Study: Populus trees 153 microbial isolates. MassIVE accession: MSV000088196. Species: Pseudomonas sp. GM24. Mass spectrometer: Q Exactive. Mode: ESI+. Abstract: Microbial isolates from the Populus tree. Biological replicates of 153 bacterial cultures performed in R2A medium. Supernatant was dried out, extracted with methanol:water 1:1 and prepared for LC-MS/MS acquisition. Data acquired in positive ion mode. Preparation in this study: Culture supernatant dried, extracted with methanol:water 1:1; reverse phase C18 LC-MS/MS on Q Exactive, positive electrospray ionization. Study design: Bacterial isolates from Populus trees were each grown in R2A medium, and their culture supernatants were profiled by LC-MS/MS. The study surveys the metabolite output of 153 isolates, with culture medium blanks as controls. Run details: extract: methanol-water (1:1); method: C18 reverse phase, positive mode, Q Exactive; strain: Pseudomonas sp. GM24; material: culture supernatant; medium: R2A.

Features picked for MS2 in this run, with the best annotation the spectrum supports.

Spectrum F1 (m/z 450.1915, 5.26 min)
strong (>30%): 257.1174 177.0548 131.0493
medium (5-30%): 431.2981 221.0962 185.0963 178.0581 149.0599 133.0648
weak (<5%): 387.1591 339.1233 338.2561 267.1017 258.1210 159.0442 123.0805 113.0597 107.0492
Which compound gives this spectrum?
Ion C26H28NO6+, likely [M+NH4]+ of C26H24O6; structure open.
Assigned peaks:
m/z 257.1174 C16H17O3+
m/z 221.0962 C16H13O+
m/z 185.0963 C13H13O+
m/z 177.0548 C10H9O3+
m/z 149.0599 C9H9O2+
m/z 133.0648 C9H9O+
m/z 131.0493 C9H7O+
m/z 107.0492 C7H7O+

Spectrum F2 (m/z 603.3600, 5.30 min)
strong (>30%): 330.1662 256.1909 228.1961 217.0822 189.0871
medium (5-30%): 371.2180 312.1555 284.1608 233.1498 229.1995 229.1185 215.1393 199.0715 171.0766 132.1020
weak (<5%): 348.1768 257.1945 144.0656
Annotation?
Ion C28H51N4O10+, likely [M+H]+ of C28H50N4O10; structure open.
Assigned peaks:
m/z 371.2180 C18H31N2O6+
m/z 348.1768 C14H26N3O7+
m/z 330.1662 C14H24N3O6+
m/z 312.1555 C14H22N3O5+
m/z 284.1608 C13H22N3O4+
m/z 256.1909 C14H26NO3+
m/z 233.1498 C10H21N2O4+
m/z 229.1185 C10H17N2O4+
m/z 228.1961 C13H26NO2+
m/z 217.0822 C8H13N2O5+
m/z 215.1393 C10H19N2O3+
m/z 199.0715 C8H11N2O4+
m/z 189.0871 C7H13N2O4+
m/z 171.0766 C7H11N2O3+
m/z 144.0656 C6H10NO3+
m/z 132.1020 C6H14NO2+

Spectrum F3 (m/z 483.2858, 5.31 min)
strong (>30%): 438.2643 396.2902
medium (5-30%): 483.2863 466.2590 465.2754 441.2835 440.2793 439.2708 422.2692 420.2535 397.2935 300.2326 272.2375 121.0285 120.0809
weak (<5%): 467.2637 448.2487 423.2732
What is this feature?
Ion formula probably C28H39N2O5+.
Assigned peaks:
m/z 483.2863 precursor
m/z 466.2590 C28H36NO5+
m/z 465.2754 C28H37N2O4+
m/z 448.2487 C28H34NO4+
m/z 440.2793 C27H38NO4+
m/z 439.2708 C27H37NO4+•
m/z 438.2643 C27H36NO4+
m/z 422.2692 C27H36NO3+
m/z 420.2535 C27H34NO3+
m/z 396.2902 C26H38NO2+
m/z 300.2326 C20H30NO+
m/z 272.2375 C19H30N+
m/z 121.0285 C7H5O2+
m/z 120.0809 C8H10N+

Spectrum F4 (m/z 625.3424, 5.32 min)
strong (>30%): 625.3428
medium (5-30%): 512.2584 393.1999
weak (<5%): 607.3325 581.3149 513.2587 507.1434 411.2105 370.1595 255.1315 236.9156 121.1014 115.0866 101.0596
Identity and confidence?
Ion C28H50N4NaO10+, likely [M+Na]+ of C28H50N4O10; structure open. Another ion of the same compound would help confirm this.
Assigned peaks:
m/z 625.3428 precursor
m/z 607.3325 C28H48N4NaO9+
m/z 581.3149 C26H46N4NaO9+
m/z 512.2584 C22H39N3NaO9+
m/z 370.1595 C14H25N3NaO7+
m/z 255.1315 C10H20N2NaO4+
m/z 121.1014 C9H13+
m/z 115.0866 C5H11N2O+
m/z 101.0596 C5H9O2+

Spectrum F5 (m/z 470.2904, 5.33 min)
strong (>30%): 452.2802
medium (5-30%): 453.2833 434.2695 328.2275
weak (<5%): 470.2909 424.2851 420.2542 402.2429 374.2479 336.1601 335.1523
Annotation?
Ion formula probably C28H40NO5+.
Assigned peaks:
m/z 470.2909 precursor
m/z 452.2802 C28H38NO4+
m/z 434.2695 C28H36NO3+
m/z 424.2851 C27H38NO3+
m/z 328.2275 C21H30NO2+

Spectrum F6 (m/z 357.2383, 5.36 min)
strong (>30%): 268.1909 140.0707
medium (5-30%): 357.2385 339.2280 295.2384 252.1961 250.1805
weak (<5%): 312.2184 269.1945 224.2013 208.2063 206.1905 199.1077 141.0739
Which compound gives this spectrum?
Ion C18H33N2O5+, likely [M+H]+ of C18H32N2O5; structure open. Class: Carboxylic acids and derivatives.
Assigned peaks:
m/z 357.2385 precursor
m/z 339.2280 C18H31N2O4+
m/z 295.2384 C17H31N2O2+
m/z 268.1909 C15H26NO3+
m/z 252.1961 C15H26NO2+
m/z 250.1805 C15H24NO2+
m/z 224.2013 C14H26NO+
m/z 140.0707 C7H10NO2+

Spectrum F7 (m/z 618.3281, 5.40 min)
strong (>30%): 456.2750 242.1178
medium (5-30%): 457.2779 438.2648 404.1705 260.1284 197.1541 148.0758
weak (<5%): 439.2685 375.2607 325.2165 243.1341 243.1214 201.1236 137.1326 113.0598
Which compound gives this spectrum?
Composition C33H48NO10+; not identified further.
Assigned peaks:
m/z 456.2750 C27H38NO5+
m/z 438.2648 C27H36NO4+
m/z 404.1705 C21H26NO7+
m/z 260.1284 C15H18NO3+
m/z 242.1178 C15H16NO2+
m/z 197.1541 C12H21O2+
m/z 148.0758 C9H10NO+

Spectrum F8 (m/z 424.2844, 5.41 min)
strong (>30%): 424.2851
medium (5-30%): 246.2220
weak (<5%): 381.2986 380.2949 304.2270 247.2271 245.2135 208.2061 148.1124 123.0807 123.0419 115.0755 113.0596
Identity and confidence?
Ion formula probably C27H38NO3+.
Assigned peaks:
m/z 424.2851 precursor
m/z 380.2949 C26H38NO+
m/z 246.2220 C17H28N+
m/z 208.2061 C14H26N+
m/z 148.1124 C10H14N+
